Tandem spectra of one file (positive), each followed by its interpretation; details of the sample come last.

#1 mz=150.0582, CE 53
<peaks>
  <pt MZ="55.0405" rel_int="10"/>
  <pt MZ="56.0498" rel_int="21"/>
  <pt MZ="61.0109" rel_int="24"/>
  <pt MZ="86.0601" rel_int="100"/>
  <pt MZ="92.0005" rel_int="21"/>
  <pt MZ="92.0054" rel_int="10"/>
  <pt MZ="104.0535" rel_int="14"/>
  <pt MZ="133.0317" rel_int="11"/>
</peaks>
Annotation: No confident match or formula. Retention 178 s.

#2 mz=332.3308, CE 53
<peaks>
  <pt MZ="58.0655" rel_int="27" ann="C3H8N+"/>
  <pt MZ="65.0388" rel_int="14" ann="C5H5+"/>
  <pt MZ="91.0543" rel_int="100" ann="C7H7+"/>
  <pt MZ="240.2685" rel_int="8" ann="C16H34N+"/>
  <pt MZ="332.3313" rel_int="46" ann="C23H42N+ (precursor)"/>
</peaks>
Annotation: Ion formula C23H42N+; adduct and structure open. Class: Benzene and substituted derivatives. Estimated probability 1.00. Retention 184 s.

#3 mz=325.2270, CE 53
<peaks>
  <pt MZ="56.0499" rel_int="3"/>
  <pt MZ="58.0654" rel_int="5" ann="C3H8N+"/>
  <pt MZ="65.0388" rel_int="16" ann="C5H5+"/>
  <pt MZ="84.0808" rel_int="13" ann="C5H10N+"/>
  <pt MZ="86.0965" rel_int="36" ann="C5H12N+"/>
  <pt MZ="91.0543" rel_int="100" ann="C7H7+"/>
  <pt MZ="233.1650" rel_int="6" ann="C14H21N2O+"/>
  <pt MZ="325.2274" rel_int="46" ann="C21H29N2O+ (precursor)"/>
</peaks>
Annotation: Ion formula C21H29N2O+; adduct and structure open. Class: Carboxylic acids and derivatives. Estimated probability 1.00. Retention 204 s.

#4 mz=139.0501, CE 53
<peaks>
  <pt MZ="67.0419" rel_int="3"/>
  <pt MZ="78.0339" rel_int="13" ann="C5H4N+"/>
  <pt MZ="79.0417" rel_int="30" ann="C5H5N+•"/>
  <pt MZ="92.0018" rel_int="6"/>
  <pt MZ="92.1103" rel_int="3"/>
  <pt MZ="93.0449" rel_int="3" ann="C5H5N2+"/>
  <pt MZ="95.0364" rel_int="10" ann="C5H5NO+•"/>
  <pt MZ="96.0445" rel_int="11" ann="C5H6NO+"/>
  <pt MZ="98.0602" rel_int="10"/>
  <pt MZ="106.0287" rel_int="29"/>
  <pt MZ="112.0394" rel_int="5" ann="C5H6NO2+"/>
  <pt MZ="122.0238" rel_int="6" ann="C6H4NO2+"/>
  <pt MZ="122.0478" rel_int="4" ann="C6H6N2O+•"/>
  <pt MZ="139.0504" rel_int="100" ann="C6H7N2O2+ (precursor)"/>
</peaks>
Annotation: Formula C6H6N2O2, ion [M+H]+. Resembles Nicotinamide N-oxide (NC(=O)c1ccc[n+]([O-])c1) but not peak for peak; possibly an isomer. Belongs to Pyridines and derivatives. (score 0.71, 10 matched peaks). Retention 210 s.

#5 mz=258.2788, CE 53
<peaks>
  <pt MZ="58.0655" rel_int="100" ann="C3H8N+"/>
  <pt MZ="62.0602" rel_int="6" ann="C2H8NO+"/>
  <pt MZ="92.0030" rel_int="6"/>
  <pt MZ="114.9993" rel_int="4"/>
  <pt MZ="258.2789" rel_int="80" ann="C16H36NO+ (precursor)"/>
</peaks>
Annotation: Ion formula C16H36NO+; adduct and structure open. Estimated probability 0.98. Retention 217 s.

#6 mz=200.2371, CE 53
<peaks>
  <pt MZ="57.0702" rel_int="20" ann="C4H9+"/>
  <pt MZ="63.9535" rel_int="4"/>
  <pt MZ="71.0856" rel_int="5" ann="C5H11+"/>
  <pt MZ="73.0207" rel_int="4"/>
  <pt MZ="85.1009" rel_int="5" ann="C6H13+"/>
  <pt MZ="108.0753" rel_int="5"/>
  <pt MZ="118.1555" rel_int="5"/>
  <pt MZ="200.2375" rel_int="100" ann="C13H30N+ (precursor)"/>
</peaks>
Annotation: Ion formula C13H30N+; adduct and structure open. Class: Organonitrogen compounds. Estimated probability 1.00. Retention 223 s.

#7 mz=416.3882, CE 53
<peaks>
  <pt MZ="55.0546" rel_int="4" ann="C4H7+"/>
  <pt MZ="67.0544" rel_int="3" ann="C5H7+"/>
  <pt MZ="69.0701" rel_int="4" ann="C5H9+"/>
  <pt MZ="79.0543" rel_int="4" ann="C6H7+"/>
  <pt MZ="81.0699" rel_int="4" ann="C6H9+"/>
  <pt MZ="84.0809" rel_int="4" ann="C5H10N+"/>
  <pt MZ="91.0542" rel_int="7" ann="C7H7+"/>
  <pt MZ="93.0700" rel_int="3" ann="C7H9+"/>
  <pt MZ="105.0699" rel_int="6" ann="C8H9+"/>
  <pt MZ="110.0967" rel_int="4" ann="C7H12N+"/>
  <pt MZ="119.0858" rel_int="3" ann="C9H11+"/>
  <pt MZ="210.2219" rel_int="6" ann="C14H28N+"/>
  <pt MZ="262.2170" rel_int="7" ann="C17H28NO+"/>
  <pt MZ="416.3888" rel_int="100" ann="C28H50NO+ (precursor)"/>
</peaks>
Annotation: Ion C28H50NO+; neutral C28H49NO, RDBE 5; structure open. Retention 234 s.

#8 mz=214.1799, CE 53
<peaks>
  <pt MZ="55.0545" rel_int="13" ann="C4H7+"/>
  <pt MZ="58.0655" rel_int="100" ann="C3H8N+"/>
  <pt MZ="59.0645" rel_int="7"/>
  <pt MZ="63.9112" rel_int="9"/>
  <pt MZ="83.0493" rel_int="50" ann="C5H7O+"/>
  <pt MZ="92.0037" rel_int="8"/>
  <pt MZ="102.0547" rel_int="8" ann="C4H8NO2+"/>
  <pt MZ="113.0963" rel_int="35" ann="C7H13O+"/>
  <pt MZ="141.0912" rel_int="26" ann="C8H13O2+"/>
  <pt MZ="205.8998" rel_int="9"/>
  <pt MZ="214.1794" rel_int="21" ann="C12H24NO2+ (precursor)"/>
</peaks>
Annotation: Likely formula C12H23NO2 ([M+H]+, ion C12H24NO2+). Estimated probability 0.91. Retention 296 s.

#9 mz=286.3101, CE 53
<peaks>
  <pt MZ="55.0545" rel_int="28" ann="C4H7+"/>
  <pt MZ="67.0544" rel_int="12" ann="C5H7+"/>
  <pt MZ="69.0701" rel_int="13" ann="C5H9+"/>
  <pt MZ="70.0653" rel_int="25" ann="C4H8N+"/>
  <pt MZ="92.0025" rel_int="26"/>
  <pt MZ="113.0346" rel_int="52"/>
  <pt MZ="268.2993" rel_int="82" ann="C18H38N+"/>
  <pt MZ="286.3103" rel_int="100" ann="C18H40NO+ (precursor)"/>
</peaks>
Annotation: Likely formula C18H39NO ([M+H]+, ion C18H40NO+). Estimated probability 0.94. Retention 299 s.
Candidates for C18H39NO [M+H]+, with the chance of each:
18-aminooctadecan-7-ol, CCCCCCC(O)CCCCCCCCCCCN: 0.06
not listed: 0.94

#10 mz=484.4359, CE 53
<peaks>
  <pt MZ="57.0338" rel_int="6" ann="C3H5O+"/>
  <pt MZ="57.0703" rel_int="2"/>
  <pt MZ="58.0654" rel_int="3"/>
  <pt MZ="60.0811" rel_int="10" ann="C3H10N+"/>
  <pt MZ="84.0806" rel_int="5" ann="C5H10N+"/>
  <pt MZ="85.0285" rel_int="100" ann="C4H5O2+"/>
  <pt MZ="92.0008" rel_int="5"/>
  <pt MZ="484.4361" rel_int="70" ann="C29H58NO4+ (precursor)"/>
</peaks>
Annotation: Ion formula C29H58NO4+; adduct and structure open. Class: Fatty Acyls. Estimated probability 1.00. Retention 302 s.

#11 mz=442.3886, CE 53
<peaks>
  <pt MZ="57.0339" rel_int="6" ann="C3H5O+"/>
  <pt MZ="57.0702" rel_int="3"/>
  <pt MZ="60.0811" rel_int="9" ann="C3H10N+"/>
  <pt MZ="84.0806" rel_int="4" ann="C5H10N+"/>
  <pt MZ="85.0285" rel_int="100" ann="C4H5O2+"/>
  <pt MZ="92.0020" rel_int="4"/>
  <pt MZ="442.3894" rel_int="66" ann="C26H52NO4+ (precursor)"/>
</peaks>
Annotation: Ion formula C26H52NO4+; adduct and structure open. Class: Fatty Acyls. Estimated probability 1.00. Retention 309 s.

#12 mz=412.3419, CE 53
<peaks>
  <pt MZ="55.0545" rel_int="4" ann="C4H7+"/>
  <pt MZ="57.0338" rel_int="6" ann="C3H5O+"/>
  <pt MZ="60.0811" rel_int="6" ann="C3H10N+"/>
  <pt MZ="67.0544" rel_int="5" ann="C5H7+"/>
  <pt MZ="69.0700" rel_int="5" ann="C5H9+"/>
  <pt MZ="84.0808" rel_int="4"/>
  <pt MZ="85.0285" rel_int="100" ann="C4H5O2+"/>
  <pt MZ="91.0549" rel_int="3"/>
  <pt MZ="92.0009" rel_int="6"/>
  <pt MZ="95.0858" rel_int="3"/>
  <pt MZ="144.1023" rel_int="3"/>
  <pt MZ="230.1730" rel_int="2"/>
  <pt MZ="412.3433" rel_int="77" ann="C24H46NO4+ (precursor)"/>
</peaks>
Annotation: Ion formula C24H46NO4+; adduct and structure open. Class: Fatty Acyls. Estimated probability 1.00. Retention 316 s.

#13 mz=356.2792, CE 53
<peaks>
  <pt MZ="55.0546" rel_int="5" ann="C4H7+"/>
  <pt MZ="57.0338" rel_int="4"/>
  <pt MZ="60.0811" rel_int="9" ann="C3H10N+"/>
  <pt MZ="69.0700" rel_int="2"/>
  <pt MZ="72.0809" rel_int="8" ann="C4H10N+"/>
  <pt MZ="84.0808" rel_int="4"/>
  <pt MZ="85.0285" rel_int="100" ann="C4H5O2+"/>
  <pt MZ="356.2796" rel_int="66" ann="C20H38NO4+ (precursor)"/>
</peaks>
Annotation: Ion formula C20H38NO4+; adduct and structure open. Class: Fatty Acyls. Estimated probability 1.00. Retention 322 s.

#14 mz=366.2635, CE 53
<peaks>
  <pt MZ="55.0546" rel_int="3"/>
  <pt MZ="57.0338" rel_int="5" ann="C3H5O+"/>
  <pt MZ="58.0655" rel_int="3"/>
  <pt MZ="60.0811" rel_int="9" ann="C3H10N+"/>
  <pt MZ="67.0543" rel_int="8" ann="C5H7+"/>
  <pt MZ="79.0545" rel_int="8" ann="C6H7+"/>
  <pt MZ="81.0699" rel_int="5" ann="C6H9+"/>
  <pt MZ="84.0807" rel_int="5" ann="C5H10N+"/>
  <pt MZ="85.0285" rel_int="100" ann="C4H5O2+"/>
  <pt MZ="91.0544" rel_int="8" ann="C7H7+"/>
  <pt MZ="93.0699" rel_int="7" ann="C7H9+"/>
  <pt MZ="95.0492" rel_int="5" ann="C6H7O+"/>
  <pt MZ="95.0854" rel_int="3"/>
  <pt MZ="366.2639" rel_int="80" ann="C21H36NO4+ (precursor)"/>
</peaks>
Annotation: Ion formula C21H36NO4+; adduct and structure open. Class: Fatty Acyls. Estimated probability 0.97. Retention 325 s.

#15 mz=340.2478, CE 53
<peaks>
  <pt MZ="55.0545" rel_int="3"/>
  <pt MZ="57.0339" rel_int="4" ann="C3H5O+"/>
  <pt MZ="58.0654" rel_int="2"/>
  <pt MZ="60.0810" rel_int="7" ann="C3H10N+"/>
  <pt MZ="67.0544" rel_int="8" ann="C5H7+"/>
  <pt MZ="79.0542" rel_int="3"/>
  <pt MZ="81.0698" rel_int="4"/>
  <pt MZ="84.0808" rel_int="4"/>
  <pt MZ="85.0285" rel_int="100" ann="C4H5O2+"/>
  <pt MZ="91.0546" rel_int="2"/>
  <pt MZ="92.0028" rel_int="5"/>
  <pt MZ="95.0855" rel_int="6" ann="C7H11+"/>
  <pt MZ="340.2480" rel_int="67" ann="C19H34NO4+ (precursor)"/>
</peaks>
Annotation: Ion formula C19H34NO4+; adduct and structure open. Class: Fatty Acyls. Estimated probability 1.00. Retention 331 s.

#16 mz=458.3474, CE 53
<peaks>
  <pt MZ="50.9270" rel_int="4"/>
  <pt MZ="55.0545" rel_int="4"/>
  <pt MZ="57.0338" rel_int="6" ann="C3H5O+"/>
  <pt MZ="60.0810" rel_int="7" ann="C3H10N+"/>
  <pt MZ="67.0545" rel_int="4" ann="C5H7+"/>
  <pt MZ="69.0701" rel_int="4"/>
  <pt MZ="81.0699" rel_int="7" ann="C6H9+"/>
  <pt MZ="84.0807" rel_int="5" ann="C5H10N+"/>
  <pt MZ="85.0285" rel_int="100" ann="C4H5O2+"/>
  <pt MZ="95.0860" rel_int="4"/>
  <pt MZ="147.0067" rel_int="3"/>
  <pt MZ="237.8209" rel_int="4"/>
  <pt MZ="283.2571" rel_int="4"/>
  <pt MZ="458.3474" rel_int="87" ann="C25H48NO6+ (precursor)"/>
</peaks>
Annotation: Fragments are those of a acylcarnitine. Mass fits CAR 18:1;O2, C25H47NO6, as [M+H]+. Retention 341 s.

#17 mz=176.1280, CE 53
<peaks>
  <pt MZ="57.0339" rel_int="4" ann="C3H5O+"/>
  <pt MZ="58.0654" rel_int="4" ann="C3H8N+"/>
  <pt MZ="60.0810" rel_int="14" ann="C3H10N+"/>
  <pt MZ="66.9400" rel_int="4"/>
  <pt MZ="85.0285" rel_int="42" ann="C4H5O2+"/>
  <pt MZ="102.0915" rel_int="9" ann="C5H12NO+"/>
  <pt MZ="117.0548" rel_int="100" ann="C5H9O3+"/>
  <pt MZ="126.0229" rel_int="5"/>
  <pt MZ="127.9077" rel_int="5"/>
  <pt MZ="129.1045" rel_int="5"/>
  <pt MZ="166.8943" rel_int="5"/>
  <pt MZ="176.1284" rel_int="97" ann="C8H18NO3+ (precursor)"/>
</peaks>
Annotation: Likely formula C8H18NO3 ([M]+, ion C8H18NO3+). Estimated probability 0.81. Retention 351 s.
Candidates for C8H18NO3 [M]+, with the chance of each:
[(2R)-2-hydroxy-4-methoxy-4-oxobutyl]-trimethylazanium, COC(=O)CC(O)C[N+](C)(C)C: 0.49
not listed: 0.51

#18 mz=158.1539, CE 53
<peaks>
  <pt MZ="81.0702" rel_int="17" ann="C6H9+"/>
  <pt MZ="92.0023" rel_int="37"/>
  <pt MZ="98.0967" rel_int="47" ann="C6H12N+"/>
  <pt MZ="140.1433" rel_int="25" ann="C9H18N+"/>
  <pt MZ="158.1541" rel_int="100" ann="C9H20NO+ (precursor)"/>
</peaks>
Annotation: Ion formula C9H20NO+; adduct and structure open. Estimated probability 0.99. Retention 364 s.
Candidates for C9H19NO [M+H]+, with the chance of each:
Pinidinol, CC(O)CC1CCCC(C)N1: 0.23
not listed: 0.77

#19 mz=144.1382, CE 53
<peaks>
  <pt MZ="54.0767" rel_int="3"/>
  <pt MZ="55.0545" rel_int="13" ann="C4H7+"/>
  <pt MZ="70.0654" rel_int="4" ann="C4H8N+"/>
  <pt MZ="72.0809" rel_int="100" ann="C4H10N+"/>
  <pt MZ="73.0648" rel_int="10" ann="C4H9O+"/>
  <pt MZ="92.0018" rel_int="5"/>
  <pt MZ="98.0965" rel_int="8" ann="C6H12N+"/>
  <pt MZ="119.9265" rel_int="5"/>
  <pt MZ="144.1383" rel_int="67" ann="C8H18NO+ (precursor)"/>
</peaks>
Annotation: Likely formula C8H17NO ([M+H]+, ion C8H18NO+). Estimated probability 0.72. Retention 370 s.

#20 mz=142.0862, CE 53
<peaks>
  <pt MZ="51.9647" rel_int="7"/>
  <pt MZ="56.0499" rel_int="9" ann="C3H6N+"/>
  <pt MZ="59.9866" rel_int="8"/>
  <pt MZ="68.0497" rel_int="91" ann="C4H6N+"/>
  <pt MZ="70.0655" rel_int="13" ann="C4H8N+"/>
  <pt MZ="84.0809" rel_int="18" ann="C5H10N+"/>
  <pt MZ="92.0041" rel_int="17"/>
  <pt MZ="96.0807" rel_int="65" ann="C6H10N+"/>
  <pt MZ="100.0753" rel_int="10" ann="C5H10NO+"/>
  <pt MZ="101.0794" rel_int="16"/>
  <pt MZ="110.9049" rel_int="9"/>
  <pt MZ="119.9908" rel_int="7"/>
  <pt MZ="142.0865" rel_int="100" ann="C7H12NO2+ (precursor)"/>
</peaks>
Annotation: Ion formula C7H12NO2+; adduct and structure open. Estimated probability 1.00. Retention 386 s.

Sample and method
Species: Mus musculus
Instrument: Thermo Q Exactive Orbitrap
Treatment: vehicle (saline)
Material: duodenum intestinal content
Time: 4 h after injection
Run details: treatment group: Vehicle; chromatography: HILIC; Merck SeQuant ZIC-HILIC (150 x 2.1 mm, 5 µm)
Data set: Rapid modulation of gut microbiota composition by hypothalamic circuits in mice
